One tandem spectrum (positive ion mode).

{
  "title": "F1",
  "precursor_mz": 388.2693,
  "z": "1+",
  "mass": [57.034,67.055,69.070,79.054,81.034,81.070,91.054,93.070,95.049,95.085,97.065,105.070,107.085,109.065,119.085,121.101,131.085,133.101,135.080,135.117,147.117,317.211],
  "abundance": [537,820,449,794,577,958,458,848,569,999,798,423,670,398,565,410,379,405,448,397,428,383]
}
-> Level 3: related to the [M+NH4]+ ion of 14-hydroxy-14-(hydroxymethyl)-5,9-dimethyltetracyclo[11.2.1.0,.0,]hexadecane-5-carboxylic acid, CC1(C(=O)O)CCCC2(C)C3CCC4CC3(CCC12)CC4(O)CO, with +H2O2 (+34.0055 Da). Ion C20H38NO6+, neutral C20H34O6. Treat the relationship as a lead only. Observed at 190 s.
Fragment ions: 147.117 C11H15+; 135.117 C10H15+; 135.080 C9H11O+; 133.101 C10H13+; 131.085 C10H11+; 119.085 C9H11+; 109.065 C7H9O+; 107.085 C8H11+; 105.070 C8H9+; 97.065 C6H9O+; 95.085 C7H11+; 95.049 C6H7O+; 93.070 C7H9+; 91.054 C7H7+; 81.070 C6H9+; 79.054 C6H7+; 69.070 C5H9+; 67.055 C5H7+; 57.034 C3H5O+

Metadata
Source given for the study: environmental samples
Mass spectrometer: Q Exactive
Preparation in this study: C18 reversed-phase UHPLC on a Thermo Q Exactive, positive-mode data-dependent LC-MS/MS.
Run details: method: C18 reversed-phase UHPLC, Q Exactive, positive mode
Dataset: EMP 500 Metabolomics
Keywords: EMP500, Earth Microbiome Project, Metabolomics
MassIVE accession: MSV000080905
